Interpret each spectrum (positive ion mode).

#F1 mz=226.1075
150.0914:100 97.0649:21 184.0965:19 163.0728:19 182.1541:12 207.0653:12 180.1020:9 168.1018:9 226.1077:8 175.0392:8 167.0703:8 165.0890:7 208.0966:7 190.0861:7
Likely formula C11H15NO4 ([M+H]+, ion C11H16NO4+). Eluted at 3.1 min.
Annotated peaks: 97.0649: C6H9O+ (C5H7NO3 lost) | 150.0914: C9H12NO+ (C2H4O3 lost) | 167.0703: C9H11O3+ (C2H5NO lost) | 168.1018: C9H14NO2+ (C2H2O2 lost) | 180.1020: C10H14NO2+ (CH2O2 lost) | 184.0965: C9H14NO3+ (C2H2O lost) | 190.0861: C11H12NO2+ (2 H2O lost) | 208.0966: C11H14NO3+ (H2O lost) | 226.1077: C11H16NO4+ precursor

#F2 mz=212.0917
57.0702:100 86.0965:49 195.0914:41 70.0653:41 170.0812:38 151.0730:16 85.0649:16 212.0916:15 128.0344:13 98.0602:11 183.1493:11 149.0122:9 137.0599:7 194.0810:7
Ion formula C10H14NO4+; adduct and structure open. Eluted at 3.0 min.
Annotated peaks: 57.0702: C4H9+ (C6H5NO4 lost) | 70.0653: C4H8N+ (C6H6O4 lost) | 85.0649: C5H9O+ (C5H5NO3 lost) | 98.0602: C5H8NO+ (C5H6O3 lost) | 128.0344: C5H6NO3+ (C5H8O lost) | 137.0599: C8H9O2+ (C2H5NO2 lost) | 170.0812: C8H12NO3+ (C2H2O lost) | 194.0810: C10H12NO3+ (H2O lost) | 212.0916: C10H14NO4+ precursor

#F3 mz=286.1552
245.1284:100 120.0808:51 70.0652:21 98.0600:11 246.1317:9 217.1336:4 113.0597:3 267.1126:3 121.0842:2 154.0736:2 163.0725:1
Best ion formula, uncertain: C16H20N3O2+. Eluted at 3.1 min.
Annotated peaks: 70.0652: C4H8N+ | 98.0600: C5H8NO+ (C11H12N2O lost) | 120.0808: C8H10N+ (C8H10N2O2 lost) | 217.1336: C13H17N2O+ (C3H3NO lost) | 245.1284: C14H17N2O2+ (C2H3N lost)

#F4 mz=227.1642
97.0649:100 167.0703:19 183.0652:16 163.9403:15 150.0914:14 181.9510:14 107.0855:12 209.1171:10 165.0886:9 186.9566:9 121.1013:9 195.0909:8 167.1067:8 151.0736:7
Likely formula C13H22O3 ([M+H]+, ion C13H23O3+). Eluted at 3.2 min.
Annotated peaks: 97.0649: C6H9O+ (C7H14O2 lost) | 107.0855: C8H11+ (C5H12O3 lost) | 121.1013: C9H13+ (C4H10O3 lost) | 167.1067: C10H15O2+ (C3H8O lost)

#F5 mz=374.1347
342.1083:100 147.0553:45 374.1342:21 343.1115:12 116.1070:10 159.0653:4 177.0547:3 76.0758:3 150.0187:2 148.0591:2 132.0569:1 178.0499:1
Best formula C18H19N3O6 as [M+H]+; not identified further. Eluted at 3.0 min.
Annotated peaks: 116.1070: C6H14NO+ | 147.0553: C8H7N2O+ | 159.0653: C7H11O4+ | 342.1083: C17H16N3O5+ (CH4O lost) | 374.1342: C18H20N3O6+ precursor

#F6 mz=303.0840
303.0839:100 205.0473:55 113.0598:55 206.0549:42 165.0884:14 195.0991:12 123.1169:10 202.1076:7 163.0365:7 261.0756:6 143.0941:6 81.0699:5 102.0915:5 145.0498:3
Likely formula C14H16O6 ([M+Na]+, ion C14H16NaO6+). Eluted at 3.2 min.
Annotated peaks: 81.0699: C6H9+ | 113.0598: C6H9O2+ (C8H7NaO4 lost) | 145.0498: C6H9O4+ (C8H7NaO2 lost) | 163.0365: C7H8NaO3+ (C7H8O3 lost) | 205.0473: C9H10NaO4+ (C5H6O2 lost) | 206.0549: C9H11NaO4+• | 261.0756: C14H13O5+ (H3NaO lost) | 303.0839: C14H16NaO6+ precursor

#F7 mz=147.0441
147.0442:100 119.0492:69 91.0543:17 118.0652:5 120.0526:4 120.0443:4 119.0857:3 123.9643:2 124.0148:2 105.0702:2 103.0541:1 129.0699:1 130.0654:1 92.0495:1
Ion formula C9H7O2+; adduct and structure open. Eluted at 2.9 min.
Annotated peaks: 91.0543: C7H7+ (C2O2 lost) | 119.0492: C8H7O+ (CO lost) | 147.0442: C9H7O2+ precursor

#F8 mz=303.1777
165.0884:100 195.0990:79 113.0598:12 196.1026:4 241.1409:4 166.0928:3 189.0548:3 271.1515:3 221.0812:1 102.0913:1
Ion formula C11H23N6O4+; adduct and structure open. Eluted at 3.0 min.
Annotated peaks: 113.0598: C6H9O2+ (C5H14N6O2 lost) | 165.0884: C6H9N6+ (C5H14O4 lost)

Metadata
Mass spectrometer: Q Exactive
Study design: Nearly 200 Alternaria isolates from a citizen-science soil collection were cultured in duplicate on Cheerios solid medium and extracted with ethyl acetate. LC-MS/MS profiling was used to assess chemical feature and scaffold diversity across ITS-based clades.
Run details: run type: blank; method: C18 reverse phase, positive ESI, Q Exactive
Study: Chemical and Genetic Fungal Diversity
